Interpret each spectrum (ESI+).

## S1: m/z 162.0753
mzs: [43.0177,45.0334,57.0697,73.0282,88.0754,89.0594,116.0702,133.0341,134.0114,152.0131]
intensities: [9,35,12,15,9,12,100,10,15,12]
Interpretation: Likely formula C6H11NO4 ([M+H]+, ion C6H12NO4+). Likely class: Carboxylic acids and derivatives. Estimated probability 0.96. Observed at 403 s.
Peak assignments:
43.0177 = C2H3O+ (loss of C4H9NO3)
45.0334 = C2H5O+ (loss of C4H7NO3)
57.0697 = C4H9+ (loss of C2H3NO4)
73.0282 = C3H5O2+ (loss of C3H7NO2)
88.0754 = C4H10NO+ (loss of C2H2O3)
89.0594 = C4H9O2+ (loss of C2H3NO2)
116.0702 = C5H10NO2+ (loss of CH2O2)

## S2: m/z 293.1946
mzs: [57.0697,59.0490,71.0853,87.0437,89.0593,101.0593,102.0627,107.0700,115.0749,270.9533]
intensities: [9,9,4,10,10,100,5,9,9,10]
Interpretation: Likely formula C14H28O6 ([M+H]+, ion C14H29O6+). Estimated probability 0.93. Observed at 403 s.
Peak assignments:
57.0697 = C4H9+
59.0490 = C3H7O+
71.0853 = C5H11+
87.0437 = C4H7O2+
89.0593 = C4H9O2+
101.0593 = C5H9O2+ (loss of C9H20O4)
107.0700 = C4H11O3+ (loss of C10H18O3)
115.0749 = C6H11O2+ (loss of C8H18O4)

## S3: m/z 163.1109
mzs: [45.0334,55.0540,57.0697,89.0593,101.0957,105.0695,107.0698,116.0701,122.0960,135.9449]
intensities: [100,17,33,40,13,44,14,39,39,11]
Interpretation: Composition C11H15O+; not identified further. Estimated probability 0.99. Observed at 403 s.
Peak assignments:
45.0334 = C2H5O+ (loss of C9H10)
55.0540 = C4H7+ (loss of C7H8O)
57.0697 = C4H9+ (loss of C7H6O)
105.0695 = C8H9+ (loss of C3H6O)

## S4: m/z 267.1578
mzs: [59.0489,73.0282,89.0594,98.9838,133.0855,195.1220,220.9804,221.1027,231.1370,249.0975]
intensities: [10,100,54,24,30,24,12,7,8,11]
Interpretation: Likely formula C15H22O4 ([M+H]+, ion C15H23O4+). Estimated probability 0.93. Observed at 404 s.
Peak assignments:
59.0489 = C3H7O+
73.0282 = C3H5O2+ (loss of C12H18O2)
231.1370 = C15H19O2+ (loss of 2 H2O)

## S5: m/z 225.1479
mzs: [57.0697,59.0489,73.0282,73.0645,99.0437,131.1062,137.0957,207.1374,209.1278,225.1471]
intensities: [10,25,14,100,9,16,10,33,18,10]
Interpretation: Composition C13H21O3+; not identified further. Estimated probability 1.00. Observed at 404 s.
Peak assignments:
57.0697 = C4H9+ (loss of C9H12O3)
59.0489 = C3H7O+ (loss of C10H14O2)
73.0282 = C3H5O2+ (loss of C10H16O)
73.0645 = C4H9O+ (loss of C9H12O2)
99.0437 = C5H7O2+ (loss of C8H14O)
131.1062 = C7H15O2+ (loss of C6H6O)
137.0957 = C9H13O+ (loss of C4H8O2)
207.1374 = C13H19O2+ (loss of H2O)
225.1471 = precursor

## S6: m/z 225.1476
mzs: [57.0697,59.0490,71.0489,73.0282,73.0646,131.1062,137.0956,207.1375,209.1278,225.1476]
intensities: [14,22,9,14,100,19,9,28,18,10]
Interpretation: Composition C13H21O3+; not identified further. Estimated probability 1.00. Observed at 405 s.
Peak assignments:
57.0697 = C4H9+ (loss of C9H12O3)
59.0490 = C3H7O+ (loss of C10H14O2)
71.0489 = C4H7O+ (loss of C9H14O2)
73.0282 = C3H5O2+ (loss of C10H16O)
73.0646 = C4H9O+ (loss of C9H12O2)
131.1062 = C7H15O2+ (loss of C6H6O)
137.0956 = C9H13O+ (loss of C4H8O2)
207.1375 = C13H19O2+ (loss of H2O)
225.1476 = precursor

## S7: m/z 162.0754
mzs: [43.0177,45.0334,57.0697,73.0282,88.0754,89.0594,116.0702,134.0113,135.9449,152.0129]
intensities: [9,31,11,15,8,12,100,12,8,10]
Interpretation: Likely formula C6H11NO4 ([M+H]+, ion C6H12NO4+). Likely class: Carboxylic acids and derivatives. Estimated probability 0.97. Observed at 407 s.
Peak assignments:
43.0177 = C2H3O+ (loss of C4H9NO3)
45.0334 = C2H5O+ (loss of C4H7NO3)
57.0697 = C4H9+ (loss of C2H3NO4)
73.0282 = C3H5O2+ (loss of C3H7NO2)
88.0754 = C4H10NO+ (loss of C2H2O3)
89.0594 = C4H9O2+ (loss of C2H3NO2)
116.0702 = C5H10NO2+ (loss of CH2O2)

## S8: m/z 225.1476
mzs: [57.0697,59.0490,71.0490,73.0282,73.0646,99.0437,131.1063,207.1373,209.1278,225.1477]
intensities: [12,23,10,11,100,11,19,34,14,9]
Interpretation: Composition C13H21O3+; not identified further. Estimated probability 1.00. Observed at 407 s.
Peak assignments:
57.0697 = C4H9+ (loss of C9H12O3)
59.0490 = C3H7O+ (loss of C10H14O2)
71.0490 = C4H7O+ (loss of C9H14O2)
73.0282 = C3H5O2+ (loss of C10H16O)
73.0646 = C4H9O+ (loss of C9H12O2)
99.0437 = C5H7O2+ (loss of C8H14O)
131.1063 = C7H15O2+ (loss of C6H6O)
207.1373 = C13H19O2+ (loss of H2O)
225.1477 = precursor

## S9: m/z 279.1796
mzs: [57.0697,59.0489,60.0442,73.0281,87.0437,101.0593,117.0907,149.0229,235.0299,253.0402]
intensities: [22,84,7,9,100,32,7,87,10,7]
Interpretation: Composition C13H27O6+; not identified further. Estimated probability 0.91. Observed at 408 s.
Peak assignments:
57.0697 = C4H9+
59.0489 = C3H7O+
73.0281 = C3H5O2+
87.0437 = C4H7O2+ (loss of C9H20O4)
101.0593 = C5H9O2+ (loss of C8H18O4)
117.0907 = C6H13O2+ (loss of C7H14O4)

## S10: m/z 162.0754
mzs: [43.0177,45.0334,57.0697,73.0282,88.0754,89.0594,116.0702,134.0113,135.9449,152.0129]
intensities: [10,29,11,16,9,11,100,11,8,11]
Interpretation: Likely formula C6H11NO4 ([M+H]+, ion C6H12NO4+). Likely class: Carboxylic acids and derivatives. Estimated probability 0.96. Observed at 408 s.
Peak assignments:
43.0177 = C2H3O+ (loss of C4H9NO3)
45.0334 = C2H5O+ (loss of C4H7NO3)
57.0697 = C4H9+ (loss of C2H3NO4)
73.0282 = C3H5O2+ (loss of C3H7NO2)
88.0754 = C4H10NO+ (loss of C2H2O3)
89.0594 = C4H9O2+ (loss of C2H3NO2)
116.0702 = C5H10NO2+ (loss of CH2O2)

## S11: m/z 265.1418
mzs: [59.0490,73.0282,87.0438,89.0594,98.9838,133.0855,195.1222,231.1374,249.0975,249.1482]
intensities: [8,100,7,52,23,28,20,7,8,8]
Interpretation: Composition C15H21O4+; not identified further. Estimated probability 0.99. Observed at 409 s.
Peak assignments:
59.0490 = C3H7O+
73.0282 = C3H5O2+ (loss of C12H16O2)
87.0438 = C4H7O2+ (loss of C11H14O2)

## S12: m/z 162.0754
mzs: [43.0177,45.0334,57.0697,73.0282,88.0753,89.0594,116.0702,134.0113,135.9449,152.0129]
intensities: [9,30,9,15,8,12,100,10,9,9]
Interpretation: Likely formula C6H11NO4 ([M+H]+, ion C6H12NO4+). Likely class: Carboxylic acids and derivatives. Estimated probability 0.96. Observed at 409 s.
Peak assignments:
43.0177 = C2H3O+ (loss of C4H9NO3)
45.0334 = C2H5O+ (loss of C4H7NO3)
57.0697 = C4H9+ (loss of C2H3NO4)
73.0282 = C3H5O2+ (loss of C3H7NO2)
88.0753 = C4H10NO+ (loss of C2H2O3)
89.0594 = C4H9O2+ (loss of C2H3NO2)
116.0702 = C5H10NO2+ (loss of CH2O2)

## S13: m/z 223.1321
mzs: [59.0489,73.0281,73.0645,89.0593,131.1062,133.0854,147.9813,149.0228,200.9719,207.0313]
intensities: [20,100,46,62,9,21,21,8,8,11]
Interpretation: Likely formula C13H18O3 ([M+H]+, ion C13H19O3+). Estimated probability 0.93. Observed at 411 s.
Peak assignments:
59.0489 = C3H7O+ (loss of C10H12O2)
73.0281 = C3H5O2+ (loss of C10H14O)
73.0645 = C4H9O+ (loss of C9H10O2)
131.1062 = C7H15O2+ (loss of C6H4O)

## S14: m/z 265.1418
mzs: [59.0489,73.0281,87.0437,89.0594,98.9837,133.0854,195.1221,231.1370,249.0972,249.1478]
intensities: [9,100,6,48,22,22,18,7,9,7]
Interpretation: Composition C15H21O4+; not identified further. Estimated probability 0.99. Observed at 411 s.
Peak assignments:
59.0489 = C3H7O+
73.0281 = C3H5O2+ (loss of C12H16O2)
87.0437 = C4H7O2+ (loss of C11H14O2)

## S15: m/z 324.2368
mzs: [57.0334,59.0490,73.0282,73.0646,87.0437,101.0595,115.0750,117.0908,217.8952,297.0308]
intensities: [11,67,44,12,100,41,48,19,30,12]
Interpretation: Likely formula C15H30O6 ([M+NH4]+, ion C15H34NO6+). Estimated probability 0.93. Observed at 411 s.
Peak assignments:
57.0334 = C3H5O+
59.0490 = C3H7O+
73.0282 = C3H5O2+
73.0646 = C4H9O+
87.0437 = C4H7O2+
101.0595 = C5H9O2+
115.0750 = C6H11O2+
117.0908 = C6H13O2+

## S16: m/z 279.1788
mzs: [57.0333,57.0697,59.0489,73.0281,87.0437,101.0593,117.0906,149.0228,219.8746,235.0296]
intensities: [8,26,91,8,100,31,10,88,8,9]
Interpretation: Composition C13H27O6+; not identified further. Estimated probability 0.91. Observed at 413 s.
Peak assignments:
57.0333 = C3H5O+
57.0697 = C4H9+
59.0489 = C3H7O+
73.0281 = C3H5O2+
87.0437 = C4H7O2+ (loss of C9H20O4)
101.0593 = C5H9O2+ (loss of C8H18O4)
117.0906 = C6H13O2+ (loss of C7H14O4)

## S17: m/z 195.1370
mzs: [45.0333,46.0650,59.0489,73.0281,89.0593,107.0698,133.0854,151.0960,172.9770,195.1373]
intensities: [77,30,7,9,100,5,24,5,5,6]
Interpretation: Likely formula C12H18O2 ([M+H]+, ion C12H19O2+). Estimated probability 0.98. Observed at 414 s.
Peak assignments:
45.0333 = C2H5O+ (loss of C10H14O)
59.0489 = C3H7O+ (loss of C9H12O)
73.0281 = C3H5O2+ (loss of C9H14)
195.1373 = precursor

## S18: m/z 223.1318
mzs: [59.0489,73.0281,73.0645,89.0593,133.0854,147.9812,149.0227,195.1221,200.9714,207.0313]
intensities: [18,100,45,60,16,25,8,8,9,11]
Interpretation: Likely formula C13H18O3 ([M+H]+, ion C13H19O3+). Estimated probability 0.93. Observed at 414 s.
Peak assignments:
59.0489 = C3H7O+ (loss of C10H12O2)
73.0281 = C3H5O2+ (loss of C10H14O)
73.0645 = C4H9O+ (loss of C9H10O2)

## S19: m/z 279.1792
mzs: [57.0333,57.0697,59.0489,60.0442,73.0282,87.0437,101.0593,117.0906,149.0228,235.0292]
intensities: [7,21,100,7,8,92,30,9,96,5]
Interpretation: Composition C13H27O6+; not identified further. Estimated probability 0.91. Observed at 416 s.
Peak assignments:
57.0333 = C3H5O+
57.0697 = C4H9+
59.0489 = C3H7O+
73.0282 = C3H5O2+
87.0437 = C4H7O2+ (loss of C9H20O4)
101.0593 = C5H9O2+ (loss of C8H18O4)
117.0906 = C6H13O2+ (loss of C7H14O4)

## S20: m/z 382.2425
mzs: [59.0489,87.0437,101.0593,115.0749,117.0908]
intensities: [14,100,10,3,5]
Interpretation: Composition C17H36NO8+; not identified further. Estimated probability 0.97. Observed at 417 s.
Peak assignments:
59.0489 = C3H7O+
87.0437 = C4H7O2+
101.0593 = C5H9O2+
117.0908 = C6H13O2+

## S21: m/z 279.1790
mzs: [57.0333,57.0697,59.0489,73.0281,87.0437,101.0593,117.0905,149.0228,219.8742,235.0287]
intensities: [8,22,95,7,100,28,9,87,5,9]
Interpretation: Composition C13H27O6+; not identified further. Estimated probability 0.91. Observed at 417 s.
Peak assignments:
57.0333 = C3H5O+
57.0697 = C4H9+
59.0489 = C3H7O+
73.0281 = C3H5O2+
87.0437 = C4H7O2+ (loss of C9H20O4)
101.0593 = C5H9O2+ (loss of C8H18O4)
117.0905 = C6H13O2+ (loss of C7H14O4)

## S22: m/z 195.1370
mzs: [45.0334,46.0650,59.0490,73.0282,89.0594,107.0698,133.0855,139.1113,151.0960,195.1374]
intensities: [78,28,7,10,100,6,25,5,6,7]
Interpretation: Likely formula C12H18O2 ([M+H]+, ion C12H19O2+). Estimated probability 0.98. Observed at 418 s.
Peak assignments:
45.0334 = C2H5O+ (loss of C10H14O)
59.0490 = C3H7O+ (loss of C9H12O)
73.0282 = C3H5O2+ (loss of C9H14)
139.1113 = C9H15O+ (loss of C3H4O)
195.1374 = precursor

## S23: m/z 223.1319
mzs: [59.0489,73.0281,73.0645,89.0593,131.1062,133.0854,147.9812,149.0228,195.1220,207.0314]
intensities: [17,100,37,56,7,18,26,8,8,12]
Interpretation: Likely formula C13H18O3 ([M+H]+, ion C13H19O3+). Estimated probability 0.93. Observed at 418 s.
Peak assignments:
59.0489 = C3H7O+ (loss of C10H12O2)
73.0281 = C3H5O2+ (loss of C10H14O)
73.0645 = C4H9O+ (loss of C9H10O2)
131.1062 = C7H15O2+ (loss of C6H4O)

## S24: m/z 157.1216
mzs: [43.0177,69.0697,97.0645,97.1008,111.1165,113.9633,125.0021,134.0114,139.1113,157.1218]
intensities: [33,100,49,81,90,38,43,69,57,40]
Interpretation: Likely formula C9H16O2 ([M+H]+, ion C9H17O2+). Estimated probability 0.94. Observed at 419 s.
Peak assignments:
43.0177 = C2H3O+ (loss of C7H14O)
69.0697 = C5H9+ (loss of C4H8O2)
97.0645 = C6H9O+ (loss of C3H8O)
97.1008 = C7H13+ (loss of C2H4O2)
111.1165 = C8H15+ (loss of CH2O2)
139.1113 = C9H15O+ (loss of H2O)
157.1218 = precursor

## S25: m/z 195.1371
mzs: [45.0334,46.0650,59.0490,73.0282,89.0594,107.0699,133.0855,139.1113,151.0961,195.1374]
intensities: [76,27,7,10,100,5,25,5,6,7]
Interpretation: Likely formula C12H18O2 ([M+H]+, ion C12H19O2+). Estimated probability 0.98. Observed at 419 s.
Peak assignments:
45.0334 = C2H5O+ (loss of C10H14O)
59.0490 = C3H7O+ (loss of C9H12O)
73.0282 = C3H5O2+ (loss of C9H14)
139.1113 = C9H15O+ (loss of C3H4O)
195.1374 = precursor

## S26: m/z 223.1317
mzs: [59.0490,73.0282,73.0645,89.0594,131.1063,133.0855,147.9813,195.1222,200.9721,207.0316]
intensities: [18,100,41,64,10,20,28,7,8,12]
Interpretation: Likely formula C13H18O3 ([M+H]+, ion C13H19O3+). Estimated probability 0.92. Observed at 419 s.
Peak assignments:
59.0490 = C3H7O+ (loss of C10H12O2)
73.0282 = C3H5O2+ (loss of C10H14O)
73.0645 = C4H9O+ (loss of C9H10O2)
131.1063 = C7H15O2+ (loss of C6H4O)

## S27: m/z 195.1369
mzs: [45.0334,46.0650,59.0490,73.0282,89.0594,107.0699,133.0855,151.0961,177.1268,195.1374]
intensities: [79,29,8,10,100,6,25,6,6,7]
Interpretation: Likely formula C12H18O2 ([M+H]+, ion C12H19O2+). Estimated probability 0.98. Observed at 420 s.
Peak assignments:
45.0334 = C2H5O+ (loss of C10H14O)
59.0490 = C3H7O+ (loss of C9H12O)
73.0282 = C3H5O2+ (loss of C9H14)
177.1268 = C12H17O+ (loss of H2O)
195.1374 = precursor

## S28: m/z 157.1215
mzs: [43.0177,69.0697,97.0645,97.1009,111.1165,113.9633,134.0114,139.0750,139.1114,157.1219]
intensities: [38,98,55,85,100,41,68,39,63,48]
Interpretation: Likely formula C9H16O2 ([M+H]+, ion C9H17O2+). Estimated probability 0.96. Observed at 420 s.
Peak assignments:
43.0177 = C2H3O+ (loss of C7H14O)
69.0697 = C5H9+ (loss of C4H8O2)
97.0645 = C6H9O+ (loss of C3H8O)
97.1009 = C7H13+ (loss of C2H4O2)
111.1165 = C8H15+ (loss of CH2O2)
139.1114 = C9H15O+ (loss of H2O)
157.1219 = precursor

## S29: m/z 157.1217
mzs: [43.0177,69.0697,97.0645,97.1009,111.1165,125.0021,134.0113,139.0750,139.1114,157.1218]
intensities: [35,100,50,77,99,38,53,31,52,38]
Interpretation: Likely formula C9H16O2 ([M+H]+, ion C9H17O2+). Estimated probability 0.94. Observed at 421 s.
Peak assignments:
43.0177 = C2H3O+ (loss of C7H14O)
69.0697 = C5H9+ (loss of C4H8O2)
97.0645 = C6H9O+ (loss of C3H8O)
97.1009 = C7H13+ (loss of C2H4O2)
111.1165 = C8H15+ (loss of CH2O2)
139.1114 = C9H15O+ (loss of H2O)
157.1218 = precursor

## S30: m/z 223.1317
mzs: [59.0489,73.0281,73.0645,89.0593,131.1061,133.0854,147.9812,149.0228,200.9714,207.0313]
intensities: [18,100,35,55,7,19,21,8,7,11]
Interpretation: Likely formula C13H18O3 ([M+H]+, ion C13H19O3+). Estimated probability 0.93. Observed at 422 s.
Peak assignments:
59.0489 = C3H7O+ (loss of C10H12O2)
73.0281 = C3H5O2+ (loss of C10H14O)
73.0645 = C4H9O+ (loss of C9H10O2)
131.1061 = C7H15O2+ (loss of C6H4O)

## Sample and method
Organism: Archangium primigenium
Acquired on: Orbitrap Fusion
Method: Orbitrap Fusion
Title: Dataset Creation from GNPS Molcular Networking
